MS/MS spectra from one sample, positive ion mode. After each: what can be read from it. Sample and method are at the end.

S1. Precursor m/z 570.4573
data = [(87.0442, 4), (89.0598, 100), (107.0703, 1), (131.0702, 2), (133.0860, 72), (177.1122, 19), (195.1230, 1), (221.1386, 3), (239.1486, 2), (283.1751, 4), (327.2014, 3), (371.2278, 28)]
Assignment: Ion C29H64NO9+, likely [M+NH4]+ of C29H60O9; structure open. Estimated probability 0.96. It comes off at 666 s.
Peak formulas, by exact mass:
  89.0598 C4H9O2+
  133.0860 C6H13O3+
  177.1122 C8H17O4+
  371.2278 C16H35O9+
Chance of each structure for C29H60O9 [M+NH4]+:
  CCCCCCCCCCCC(C)OCCOCCOCCOCCOCCOCCOCCOCCO: 0.26
  CCCCCCCCCCCCCOCCOCCOCCOCCOCCOCCOCCOCCO: 0.14
  CCCCCCCCCCC(CC)OCCOCCOCCOCCOCCOCCOCCOCCO (in silico): 0.04
  CCCCCCC(CCCCCC)OCCOCCOCCOCCOCCOCCOCCOCCO (in silico): 0.03
  none of these: 0.53

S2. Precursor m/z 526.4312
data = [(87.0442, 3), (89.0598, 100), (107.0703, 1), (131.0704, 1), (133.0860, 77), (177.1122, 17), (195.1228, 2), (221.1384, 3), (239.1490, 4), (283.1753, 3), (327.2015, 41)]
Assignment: Ion C27H60NO8+, likely [M+NH4]+ of C27H56O8; structure open. Class: Organooxygen compounds. Estimated probability 0.99. It comes off at 667 s.
Peak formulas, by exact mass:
  239.1490 C10H23O6+
  327.2015 C14H31O8+
Chance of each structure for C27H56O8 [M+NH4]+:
  CCCCCCCCCCCCCOCCOCCOCCOCCOCCOCCOCCO: 0.19
  CCCCCCCCCCCC(C)OCCOCCOCCOCCOCCOCCOCCO (in silico): 0.10
  none of these: 0.71

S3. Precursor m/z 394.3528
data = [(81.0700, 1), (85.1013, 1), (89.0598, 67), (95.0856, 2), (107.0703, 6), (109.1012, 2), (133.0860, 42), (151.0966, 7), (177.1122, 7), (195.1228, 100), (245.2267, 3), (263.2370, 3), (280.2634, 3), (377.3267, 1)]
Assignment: Ion C21H48NO5+, likely [M+NH4]+ of C21H44O5; structure open. Estimated probability 0.98. It comes off at 669 s.
Peak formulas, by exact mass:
  107.0703 C4H11O3+
  151.0966 C6H15O4+
  195.1228 C8H19O5+
Chance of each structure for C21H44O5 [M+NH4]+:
  2-[2-[2-(2-tridecoxyethoxy)ethoxy]ethoxy]ethanol, CCCCCCCCCCCCCOCCOCCOCCOCCO: 0.13
  2-[2-[2-(2-tridecan-7-yloxyethoxy)ethoxy]ethoxy]ethanol, CCCCCCC(CCCCCC)OCCOCCOCCOCCO: 0.06
  CCCCCCCCCCCC(C)OCCOCCOCCOCCO (in silico): 0.04
  none of these: 0.77

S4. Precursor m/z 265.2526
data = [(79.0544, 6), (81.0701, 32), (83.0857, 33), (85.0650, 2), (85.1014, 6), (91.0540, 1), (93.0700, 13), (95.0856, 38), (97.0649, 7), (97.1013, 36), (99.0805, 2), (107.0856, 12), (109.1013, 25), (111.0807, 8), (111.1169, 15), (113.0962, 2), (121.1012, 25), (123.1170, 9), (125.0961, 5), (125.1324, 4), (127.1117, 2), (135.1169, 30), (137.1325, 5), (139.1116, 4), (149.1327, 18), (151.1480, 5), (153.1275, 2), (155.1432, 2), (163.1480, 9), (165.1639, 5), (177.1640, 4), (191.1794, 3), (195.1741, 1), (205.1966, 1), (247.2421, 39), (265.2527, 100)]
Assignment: Composition C18H33O+; not identified further. Estimated probability 1.00. It comes off at 676 s.
Peak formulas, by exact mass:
  79.0544 C6H7+
  81.0701 C6H9+
  83.0857 C6H11+
  85.0650 C5H9O+
  85.1014 C6H13+
  93.0700 C7H9+
  95.0856 C7H11+
  97.0649 C6H9O+
  97.1013 C7H13+
  99.0805 C6H11O+
  107.0856 C8H11+
  109.1013 C8H13+
  111.0807 C7H11O+
  111.1169 C8H15+
  113.0962 C7H13O+
  121.1012 C9H13+
  123.1170 C9H15+
  125.0961 C8H13O+
  125.1324 C9H17+
  127.1117 C8H15O+
  135.1169 C10H15+
  137.1325 C10H17+
  139.1116 C9H15O+
  149.1327 C11H17+
  151.1480 C11H19+
  153.1275 C10H17O+
  155.1432 C10H19O+
  163.1480 C12H19+
  165.1639 C12H21+
  177.1640 C13H21+
  191.1794 C14H23+
  247.2421 C18H31+
  265.2527 C18H33O+ precursor

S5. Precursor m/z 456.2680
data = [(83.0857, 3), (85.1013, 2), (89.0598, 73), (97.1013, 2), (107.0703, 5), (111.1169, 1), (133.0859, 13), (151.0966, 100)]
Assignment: No confident match or formula. It comes off at 679 s.

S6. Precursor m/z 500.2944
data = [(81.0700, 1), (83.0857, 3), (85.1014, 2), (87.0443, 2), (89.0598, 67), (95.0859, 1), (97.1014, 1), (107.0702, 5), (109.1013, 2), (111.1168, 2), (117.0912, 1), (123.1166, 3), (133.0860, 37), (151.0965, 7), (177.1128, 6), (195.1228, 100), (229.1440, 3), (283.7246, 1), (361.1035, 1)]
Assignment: Unassigned. It comes off at 681 s.

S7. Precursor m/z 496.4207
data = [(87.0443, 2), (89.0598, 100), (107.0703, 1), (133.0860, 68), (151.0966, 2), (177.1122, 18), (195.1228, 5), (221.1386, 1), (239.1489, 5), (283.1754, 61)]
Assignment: Ion C26H58NO7+, likely [M+NH4]+ of C26H54O7; structure open. Estimated probability 0.92. It comes off at 681 s.
Peak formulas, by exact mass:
  195.1228 C8H19O5+
  239.1489 C10H23O6+
  283.1754 C12H27O7+
Chance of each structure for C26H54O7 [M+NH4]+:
  3,6,9,12,15,18-Hexaoxadotriacontan-1-ol, CCCCCCCCCCCCCCOCCOCCOCCOCCOCCOCCO: 0.30
  CCCCCCCCCCCCC(C)OCCOCCOCCOCCOCCOCCO (in silico): 0.07
  none of these: 0.63

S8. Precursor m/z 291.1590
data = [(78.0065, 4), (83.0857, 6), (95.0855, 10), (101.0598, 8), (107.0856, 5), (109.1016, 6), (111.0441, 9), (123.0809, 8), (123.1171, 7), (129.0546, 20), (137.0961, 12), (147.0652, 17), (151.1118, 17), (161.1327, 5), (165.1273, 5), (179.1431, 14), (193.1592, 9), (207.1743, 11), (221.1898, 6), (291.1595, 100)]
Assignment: Composition C17H23O4+; not identified further. Estimated probability 0.94. It comes off at 690 s.
Peak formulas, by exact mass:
  83.0857 C6H11+
  95.0855 C7H11+
  101.0598 C5H9O2+
  107.0856 C8H11+
  109.1016 C8H13+
  111.0441 C6H7O2+
  123.0809 C8H11O+
  123.1171 C9H15+
  129.0546 C6H9O3+
  137.0961 C9H13O+
  147.0652 C6H11O4+
  151.1118 C10H15O+
  161.1327 C12H17+
  165.1273 C11H17O+
  179.1431 C12H19O+
  193.1592 C13H21O+
  207.1743 C14H23O+
  291.1595 C17H23O4+ precursor

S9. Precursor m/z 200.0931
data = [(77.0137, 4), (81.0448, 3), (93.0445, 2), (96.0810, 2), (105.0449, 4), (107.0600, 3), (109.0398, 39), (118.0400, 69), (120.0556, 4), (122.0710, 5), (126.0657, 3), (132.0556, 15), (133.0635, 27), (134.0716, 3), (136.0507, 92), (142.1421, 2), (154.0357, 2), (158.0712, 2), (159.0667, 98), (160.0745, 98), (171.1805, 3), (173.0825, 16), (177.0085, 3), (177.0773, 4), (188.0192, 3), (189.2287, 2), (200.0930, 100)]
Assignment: Composition C10H10N5+; not identified further. Estimated probability 0.93. It comes off at 696 s.
Peak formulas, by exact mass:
  77.0137 C4HN2+
  105.0449 C6H5N2+
  118.0400 C6H4N3+
  120.0556 C6H6N3+
  122.0710 C6H8N3+
  132.0556 C7H6N3+
  133.0635 C7H7N3+•
  159.0667 C8H7N4+
  160.0745 C8H8N4+•
  173.0825 C9H9N4+
  200.0930 C10H10N5+ precursor

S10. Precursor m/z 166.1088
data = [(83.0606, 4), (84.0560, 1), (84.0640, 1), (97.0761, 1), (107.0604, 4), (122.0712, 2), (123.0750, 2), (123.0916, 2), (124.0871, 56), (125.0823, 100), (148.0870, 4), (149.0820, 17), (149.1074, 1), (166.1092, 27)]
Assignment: Composition C7H12N5+; not identified further. Estimated probability 1.00. It comes off at 697 s.
Peak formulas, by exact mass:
  83.0606 C4H7N2+
  107.0604 C6H7N2+
  124.0871 C6H10N3+
  125.0823 C5H9N4+
  149.0820 C7H9N4+
  166.1092 C7H12N5+ precursor

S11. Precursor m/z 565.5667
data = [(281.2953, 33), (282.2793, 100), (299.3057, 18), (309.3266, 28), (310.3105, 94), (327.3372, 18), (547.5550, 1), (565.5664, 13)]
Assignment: Composition C36H73N2O2+; not identified further. Class: Fatty Acyls. Estimated probability 1.00. It comes off at 708 s.
Peak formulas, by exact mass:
  281.2953 C18H37N2+
  282.2793 C18H36NO+
  299.3057 C18H39N2O+
  309.3266 C20H41N2+
  310.3105 C20H40NO+
  327.3372 C20H43N2O+
  565.5664 C36H73N2O2+ precursor

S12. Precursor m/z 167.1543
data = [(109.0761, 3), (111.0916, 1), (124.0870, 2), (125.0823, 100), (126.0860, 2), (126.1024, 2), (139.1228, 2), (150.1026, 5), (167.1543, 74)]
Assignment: Unassigned. It comes off at 708 s.

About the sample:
Source given for the study: environmental samples
Instrument: Q Exactive
Study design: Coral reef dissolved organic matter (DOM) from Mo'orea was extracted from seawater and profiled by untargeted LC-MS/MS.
Material: seawater DOM (PPL extract)
Setting: coral reef, Mo'orea
Method: Q Exactive LC-MS/MS, PPL extract
Dataset: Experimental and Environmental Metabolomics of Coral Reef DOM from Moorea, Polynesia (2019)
